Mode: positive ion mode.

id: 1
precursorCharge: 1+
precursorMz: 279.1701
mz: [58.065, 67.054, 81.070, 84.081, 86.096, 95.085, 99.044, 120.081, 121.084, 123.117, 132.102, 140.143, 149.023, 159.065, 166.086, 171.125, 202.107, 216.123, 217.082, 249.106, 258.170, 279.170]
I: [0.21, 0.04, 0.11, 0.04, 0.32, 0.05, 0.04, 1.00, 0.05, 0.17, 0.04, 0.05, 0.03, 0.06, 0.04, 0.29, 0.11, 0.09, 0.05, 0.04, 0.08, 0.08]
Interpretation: Ion C15H23N2O3+, likely [M+H]+ of C15H22N2O3; structure open. Likely class: Carboxylic acids and derivatives. RT 179 s.
Fragment ions: 279.170 precursor; 140.143 C9H18N+; 123.117 C9H15+; 120.081 C8H10N+; 95.085 C7H11+; 86.096 C5H12N+; 84.081 C5H10N+; 81.070 C6H9+; 58.065 C3H8N+

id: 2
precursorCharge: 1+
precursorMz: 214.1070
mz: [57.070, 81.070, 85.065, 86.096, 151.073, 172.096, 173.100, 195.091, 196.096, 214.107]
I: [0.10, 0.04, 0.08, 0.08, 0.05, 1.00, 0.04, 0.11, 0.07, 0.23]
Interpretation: Ion formula C10H16NO4+; adduct and structure open. RT 179 s.
Fragment ions: 214.107 precursor; 196.096 C10H14NO3+; 172.096 C8H14NO3+; 86.096 C5H12N+; 85.065 C5H9O+; 57.070 C4H9+

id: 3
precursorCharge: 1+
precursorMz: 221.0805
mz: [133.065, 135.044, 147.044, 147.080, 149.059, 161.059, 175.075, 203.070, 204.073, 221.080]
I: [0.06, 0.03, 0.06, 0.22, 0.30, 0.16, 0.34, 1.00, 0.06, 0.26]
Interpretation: Ion formula C12H13O4+; adduct and structure open. RT 181 s.
Fragment ions: 221.080 precursor; 203.070 C12H11O3+; 175.075 C11H11O2+; 161.059 C10H9O2+; 149.059 C9H9O2+; 147.080 C10H11O+; 147.044 C9H7O2+; 133.065 C9H9O+

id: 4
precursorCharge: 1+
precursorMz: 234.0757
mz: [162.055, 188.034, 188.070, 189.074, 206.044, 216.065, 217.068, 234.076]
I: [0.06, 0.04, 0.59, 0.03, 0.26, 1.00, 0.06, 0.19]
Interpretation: Ion C12H12NO4+, likely [M+H]+ of C12H11NO4; structure open. RT 183 s.
Fragment ions: 234.076 precursor; 216.065 C12H10NO3+; 206.044 C10H8NO4+; 188.070 C11H10NO2+; 162.055 C9H8NO2+

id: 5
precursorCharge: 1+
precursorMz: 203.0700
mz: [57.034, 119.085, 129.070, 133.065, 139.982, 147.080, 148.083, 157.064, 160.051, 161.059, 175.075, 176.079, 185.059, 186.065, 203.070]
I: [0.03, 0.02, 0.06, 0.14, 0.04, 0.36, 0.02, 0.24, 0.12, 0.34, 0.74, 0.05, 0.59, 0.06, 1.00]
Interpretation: Ion formula C12H11O3+; adduct and structure open. Possibly an in-source product of scan 3. RT 184 s.
Fragment ions: 203.070 precursor; 185.059 C12H9O2+; 175.075 C11H11O2+; 161.059 C10H9O2+; 160.051 C10H8O2+•; 157.064 C11H9O+; 147.080 C10H11O+; 133.065 C9H9O+; 129.070 C10H9+

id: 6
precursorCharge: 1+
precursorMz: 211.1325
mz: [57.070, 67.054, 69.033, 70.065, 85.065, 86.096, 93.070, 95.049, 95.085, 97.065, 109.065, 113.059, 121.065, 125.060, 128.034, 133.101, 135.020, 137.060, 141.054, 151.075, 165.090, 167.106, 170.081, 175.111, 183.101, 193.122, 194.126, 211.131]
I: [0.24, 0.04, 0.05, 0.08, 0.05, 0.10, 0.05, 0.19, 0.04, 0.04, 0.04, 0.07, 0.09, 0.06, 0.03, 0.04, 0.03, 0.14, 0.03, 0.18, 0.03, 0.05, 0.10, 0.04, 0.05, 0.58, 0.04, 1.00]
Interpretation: No confident match or formula. RT 184 s.

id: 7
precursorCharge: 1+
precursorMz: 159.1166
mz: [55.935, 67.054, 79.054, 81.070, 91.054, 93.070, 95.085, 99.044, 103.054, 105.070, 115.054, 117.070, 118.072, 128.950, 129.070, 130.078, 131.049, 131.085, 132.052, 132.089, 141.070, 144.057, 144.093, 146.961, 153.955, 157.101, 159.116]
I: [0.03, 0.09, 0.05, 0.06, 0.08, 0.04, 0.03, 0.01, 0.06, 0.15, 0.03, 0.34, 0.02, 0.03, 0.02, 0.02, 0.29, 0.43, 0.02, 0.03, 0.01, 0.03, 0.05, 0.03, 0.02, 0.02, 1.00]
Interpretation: Ion formula C12H15+; adduct and structure open. RT 185 s.
Fragment ions: 159.116 precursor; 144.093 C11H12+•; 131.085 C10H11+; 117.070 C9H9+; 115.054 C9H7+; 105.070 C8H9+; 103.054 C8H7+; 95.085 C7H11+; 93.070 C7H9+; 91.054 C7H7+; 81.070 C6H9+; 79.054 C6H7+; 67.054 C5H7+

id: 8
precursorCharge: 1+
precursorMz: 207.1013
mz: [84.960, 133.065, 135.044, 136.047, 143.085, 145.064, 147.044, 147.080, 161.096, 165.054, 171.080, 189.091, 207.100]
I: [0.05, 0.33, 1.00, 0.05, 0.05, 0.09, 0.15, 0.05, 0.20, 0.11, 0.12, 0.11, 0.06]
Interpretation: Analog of 8-hydroxy-3-[(2S)-2-hydroxypropyl]-6-methoxyisochromen-1-one (COc1cc(O)c2c(=O)oc(CC(C)O)cc2c1); mass difference -43.9898, -CO2. Likely C12H14O3, observed as [M+H]+. The link is tentative. RT 185 s.
Fragment ions: 207.100 precursor; 189.091 C12H13O2+; 171.080 C12H11O+; 161.096 C11H13O+; 147.080 C10H11O+; 147.044 C9H7O2+; 145.064 C10H9O+; 143.085 C11H11+; 135.044 C8H7O2+; 133.065 C9H9O+

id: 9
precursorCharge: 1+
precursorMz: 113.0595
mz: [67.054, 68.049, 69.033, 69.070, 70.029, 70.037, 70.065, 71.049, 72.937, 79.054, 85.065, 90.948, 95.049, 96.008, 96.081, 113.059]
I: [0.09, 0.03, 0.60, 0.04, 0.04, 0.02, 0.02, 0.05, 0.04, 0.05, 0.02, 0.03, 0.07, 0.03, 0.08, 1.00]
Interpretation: Ion formula C6H9O2+; adduct and structure open. Possibly formed in the source. RT 186 s.
Fragment ions: 113.059 precursor; 95.049 C6H7O+; 71.049 C4H7O+; 69.070 C5H9+; 69.033 C4H5O+; 67.054 C5H7+

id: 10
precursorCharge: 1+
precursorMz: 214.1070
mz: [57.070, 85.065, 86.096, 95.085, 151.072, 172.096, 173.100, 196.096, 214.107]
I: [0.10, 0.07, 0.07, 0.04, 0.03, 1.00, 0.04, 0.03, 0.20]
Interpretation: Ion formula C10H16NO4+; adduct and structure open. RT 190 s.
Fragment ions: 214.107 precursor; 172.096 C8H14NO3+; 95.085 C7H11+; 86.096 C5H12N+; 85.065 C5H9O+; 57.070 C4H9+

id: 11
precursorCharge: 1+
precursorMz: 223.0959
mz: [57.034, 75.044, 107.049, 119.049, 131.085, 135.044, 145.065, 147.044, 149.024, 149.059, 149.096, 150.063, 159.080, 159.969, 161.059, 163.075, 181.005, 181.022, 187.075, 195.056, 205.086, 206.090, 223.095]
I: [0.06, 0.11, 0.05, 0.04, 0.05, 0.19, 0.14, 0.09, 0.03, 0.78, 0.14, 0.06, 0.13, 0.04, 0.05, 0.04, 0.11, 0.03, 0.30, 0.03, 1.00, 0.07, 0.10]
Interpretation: Ion C12H15O4+, likely [M+H]+ of C12H14O4; structure open. RT 192 s.
Fragment ions: 223.095 precursor; 205.086 C12H13O3+; 187.075 C12H11O2+; 161.059 C10H9O2+; 159.080 C11H11O+; 149.096 C10H13O+; 149.059 C9H9O2+; 147.044 C9H7O2+; 145.065 C10H9O+; 135.044 C8H7O2+; 131.085 C10H11+; 107.049 C7H7O+; 75.044 C3H7O2+; 57.034 C3H5O+

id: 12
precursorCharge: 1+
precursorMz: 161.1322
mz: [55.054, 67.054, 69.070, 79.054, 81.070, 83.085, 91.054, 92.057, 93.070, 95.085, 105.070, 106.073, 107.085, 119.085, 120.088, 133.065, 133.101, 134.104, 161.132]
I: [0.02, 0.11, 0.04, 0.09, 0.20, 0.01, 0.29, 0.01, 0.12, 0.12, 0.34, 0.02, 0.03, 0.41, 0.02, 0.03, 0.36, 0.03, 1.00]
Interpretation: Ion formula C12H17+; adduct and structure open. RT 193 s.
Fragment ions: 161.132 precursor; 133.101 C10H13+; 119.085 C9H11+; 107.085 C8H11+; 105.070 C8H9+; 95.085 C7H11+; 93.070 C7H9+; 91.054 C7H7+; 81.070 C6H9+; 79.054 C6H7+; 69.070 C5H9+; 67.054 C5H7+; 55.054 C4H7+

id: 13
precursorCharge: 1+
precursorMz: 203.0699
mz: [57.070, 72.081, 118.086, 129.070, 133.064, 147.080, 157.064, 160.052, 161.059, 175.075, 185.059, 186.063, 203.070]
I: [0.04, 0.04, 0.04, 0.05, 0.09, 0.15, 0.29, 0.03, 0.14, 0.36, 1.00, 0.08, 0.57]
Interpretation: Ion formula C12H11O3+; adduct and structure open. RT 194 s.
Fragment ions: 203.070 precursor; 185.059 C12H9O2+; 175.075 C11H11O2+; 161.059 C10H9O2+; 157.064 C11H9O+; 147.080 C10H11O+; 133.064 C9H9O+; 129.070 C10H9+

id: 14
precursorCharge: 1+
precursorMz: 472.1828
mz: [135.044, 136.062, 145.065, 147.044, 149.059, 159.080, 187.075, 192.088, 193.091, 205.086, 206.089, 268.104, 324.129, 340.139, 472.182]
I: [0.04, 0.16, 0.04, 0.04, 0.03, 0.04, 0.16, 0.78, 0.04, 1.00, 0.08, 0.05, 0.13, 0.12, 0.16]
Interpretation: No confident match or formula. RT 200 s.

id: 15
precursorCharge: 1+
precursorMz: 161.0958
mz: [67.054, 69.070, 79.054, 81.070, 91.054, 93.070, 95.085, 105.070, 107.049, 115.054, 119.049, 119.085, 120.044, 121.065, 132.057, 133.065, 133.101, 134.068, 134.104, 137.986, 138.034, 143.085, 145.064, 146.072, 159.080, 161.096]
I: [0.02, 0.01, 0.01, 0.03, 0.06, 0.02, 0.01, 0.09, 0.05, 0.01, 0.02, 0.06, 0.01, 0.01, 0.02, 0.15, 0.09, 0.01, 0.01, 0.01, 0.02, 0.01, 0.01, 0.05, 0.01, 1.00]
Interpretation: Ion formula C11H13O+; adduct and structure open. RT 203 s.
Fragment ions: 161.096 precursor; 146.072 C10H10O+•; 145.064 C10H9O+; 143.085 C11H11+; 133.101 C10H13+; 133.065 C9H9O+; 132.057 C9H8O+•; 121.065 C8H9O+; 119.085 C9H11+; 119.049 C8H7O+; 107.049 C7H7O+; 105.070 C8H9+; 95.085 C7H11+; 93.070 C7H9+; 91.054 C7H7+; 81.070 C6H9+; 79.054 C6H7+; 69.070 C5H9+; 67.054 C5H7+

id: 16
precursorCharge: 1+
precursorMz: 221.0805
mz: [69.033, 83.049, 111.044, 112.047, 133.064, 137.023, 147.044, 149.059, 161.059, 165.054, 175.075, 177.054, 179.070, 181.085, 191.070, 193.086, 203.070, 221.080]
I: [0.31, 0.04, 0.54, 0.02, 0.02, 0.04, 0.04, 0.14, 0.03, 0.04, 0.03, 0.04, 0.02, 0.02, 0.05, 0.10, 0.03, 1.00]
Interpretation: Ion formula C12H13O4+; adduct and structure open. RT 204 s.
Fragment ions: 221.080 precursor; 203.070 C12H11O3+; 193.086 C11H13O3+; 191.070 C11H11O3+; 177.054 C10H9O3+; 175.075 C11H11O2+; 165.054 C9H9O3+; 161.059 C10H9O2+; 149.059 C9H9O2+; 147.044 C9H7O2+; 137.023 C7H5O3+; 111.044 C6H7O2+; 83.049 C5H7O+; 69.033 C4H5O+

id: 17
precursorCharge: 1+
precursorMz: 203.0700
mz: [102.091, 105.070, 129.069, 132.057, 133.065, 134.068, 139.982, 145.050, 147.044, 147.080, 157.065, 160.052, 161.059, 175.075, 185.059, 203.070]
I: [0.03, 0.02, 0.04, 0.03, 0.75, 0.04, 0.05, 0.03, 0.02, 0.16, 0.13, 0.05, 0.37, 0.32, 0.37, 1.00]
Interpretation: Ion formula C12H11O3+; adduct and structure open. Possibly formed in the source. RT 205 s.
Fragment ions: 203.070 precursor; 185.059 C12H9O2+; 175.075 C11H11O2+; 161.059 C10H9O2+; 157.065 C11H9O+; 147.080 C10H11O+; 133.065 C9H9O+; 129.069 C10H9+

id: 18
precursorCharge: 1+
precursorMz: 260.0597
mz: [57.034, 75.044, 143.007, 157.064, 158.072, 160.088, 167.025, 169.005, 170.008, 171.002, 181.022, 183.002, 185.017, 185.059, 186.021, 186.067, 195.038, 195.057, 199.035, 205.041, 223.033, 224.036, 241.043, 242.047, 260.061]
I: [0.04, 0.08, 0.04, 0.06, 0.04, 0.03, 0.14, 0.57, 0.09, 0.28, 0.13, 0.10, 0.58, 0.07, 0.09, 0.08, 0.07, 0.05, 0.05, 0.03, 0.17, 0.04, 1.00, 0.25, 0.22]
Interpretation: No annotation. RT 205 s.

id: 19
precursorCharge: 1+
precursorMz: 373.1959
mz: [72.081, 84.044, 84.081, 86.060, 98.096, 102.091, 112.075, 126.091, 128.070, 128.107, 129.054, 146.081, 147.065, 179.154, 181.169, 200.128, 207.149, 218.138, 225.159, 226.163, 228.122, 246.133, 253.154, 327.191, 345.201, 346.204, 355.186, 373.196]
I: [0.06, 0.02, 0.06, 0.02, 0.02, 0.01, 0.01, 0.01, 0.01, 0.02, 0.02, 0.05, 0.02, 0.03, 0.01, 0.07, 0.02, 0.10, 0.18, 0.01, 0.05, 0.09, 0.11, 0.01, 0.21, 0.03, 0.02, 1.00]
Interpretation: Ion C17H29N2O7+, likely [M+H]+ of C17H28N2O7; structure open. RT 206 s.
Fragment ions: 373.196 precursor; 355.186 C17H27N2O6+; 345.201 C16H29N2O6+; 327.191 C16H27N2O5+; 253.154 C13H21N2O3+; 246.133 C11H20NO5+; 228.122 C11H18NO4+; 225.159 C12H21N2O2+; 218.138 C10H20NO4+; 207.149 C12H19N2O+; 200.128 C10H18NO3+; 181.169 C11H21N2+; 179.154 C11H19N2+; 147.065 C6H11O4+; 146.081 C6H12NO3+; 129.054 C6H9O3+; 128.107 C7H14NO+; 128.070 C6H10NO2+; 126.091 C7H12NO+; 112.075 C6H10NO+; 102.091 C5H12NO+; 98.096 C6H12N+; 86.060 C4H8NO+; 84.081 C5H10N+; 84.044 C4H6NO+; 72.081 C4H10N+

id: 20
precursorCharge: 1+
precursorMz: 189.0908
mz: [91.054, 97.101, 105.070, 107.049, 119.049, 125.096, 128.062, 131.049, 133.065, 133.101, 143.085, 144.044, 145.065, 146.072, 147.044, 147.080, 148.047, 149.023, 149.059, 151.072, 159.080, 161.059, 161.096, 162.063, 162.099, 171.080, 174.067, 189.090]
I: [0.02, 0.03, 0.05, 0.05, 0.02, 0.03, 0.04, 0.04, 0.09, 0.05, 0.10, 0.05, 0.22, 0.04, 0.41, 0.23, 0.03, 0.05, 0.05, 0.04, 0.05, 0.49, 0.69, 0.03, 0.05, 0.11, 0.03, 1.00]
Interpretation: Ion formula C12H13O2+; adduct and structure open. RT 206 s.
Fragment ions: 189.090 precursor; 171.080 C12H11O+; 161.096 C11H13O+; 161.059 C10H9O2+; 159.080 C11H11O+; 149.059 C9H9O2+; 147.080 C10H11O+; 147.044 C9H7O2+; 145.065 C10H9O+; 143.085 C11H11+; 133.101 C10H13+; 133.065 C9H9O+; 131.049 C9H7O+; 107.049 C7H7O+; 105.070 C8H9+

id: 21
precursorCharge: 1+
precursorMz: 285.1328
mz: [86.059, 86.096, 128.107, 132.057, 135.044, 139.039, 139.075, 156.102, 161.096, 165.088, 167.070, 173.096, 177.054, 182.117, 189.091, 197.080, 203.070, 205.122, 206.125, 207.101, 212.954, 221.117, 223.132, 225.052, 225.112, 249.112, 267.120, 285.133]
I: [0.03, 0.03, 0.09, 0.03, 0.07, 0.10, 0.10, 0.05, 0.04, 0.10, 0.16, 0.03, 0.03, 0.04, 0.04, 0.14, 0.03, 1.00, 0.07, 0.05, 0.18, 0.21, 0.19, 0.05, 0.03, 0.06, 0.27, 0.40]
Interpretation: Ion C14H21O6+, likely [M+H]+ of C14H20O6; structure open. RT 207 s.
Fragment ions: 285.133 precursor; 249.112 C14H17O4+; 223.132 C13H19O3+; 221.117 C13H17O3+; 207.101 C12H15O3+; 205.122 C13H17O2+; 197.080 C10H13O4+; 189.091 C12H13O2+; 167.070 C9H11O3+; 161.096 C11H13O+; 139.075 C8H11O2+; 139.039 C7H7O3+; 135.044 C8H7O2+
Structure candidates for C14H20O6 [M+H]+, most likely first: COc1cc(C(C)CC(C)(O)CC(=O)O)oc(=O)c1C 0.43; not listed 0.57

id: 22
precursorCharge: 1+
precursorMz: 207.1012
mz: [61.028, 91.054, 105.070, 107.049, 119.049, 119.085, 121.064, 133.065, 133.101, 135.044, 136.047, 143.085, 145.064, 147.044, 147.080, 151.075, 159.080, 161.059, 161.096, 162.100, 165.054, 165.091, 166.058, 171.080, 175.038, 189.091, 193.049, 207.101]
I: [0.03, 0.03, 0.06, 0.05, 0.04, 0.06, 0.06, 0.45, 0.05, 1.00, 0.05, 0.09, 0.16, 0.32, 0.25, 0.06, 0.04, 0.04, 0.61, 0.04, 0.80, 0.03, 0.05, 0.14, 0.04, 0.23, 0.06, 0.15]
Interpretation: Ion formula C12H15O3+; adduct and structure open. RT 207 s.
Fragment ions: 207.101 precursor; 189.091 C12H13O2+; 171.080 C12H11O+; 165.054 C9H9O3+; 161.096 C11H13O+; 161.059 C10H9O2+; 151.075 C9H11O2+; 147.080 C10H11O+; 147.044 C9H7O2+; 145.064 C10H9O+; 143.085 C11H11+; 135.044 C8H7O2+; 133.101 C10H13+; 133.065 C9H9O+; 121.064 C8H9O+; 119.085 C9H11+; 107.049 C7H7O+; 105.070 C8H9+

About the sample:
Organism: Alternaria
MS platform: Q Exactive
Study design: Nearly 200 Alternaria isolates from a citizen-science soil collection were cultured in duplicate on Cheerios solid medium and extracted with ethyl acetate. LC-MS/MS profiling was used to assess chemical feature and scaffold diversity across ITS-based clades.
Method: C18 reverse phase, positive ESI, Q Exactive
Extract: ethyl acetate
Material: fungal culture extract
Time: 3 weeks
Dataset: Chemical and Genetic Fungal Diversity
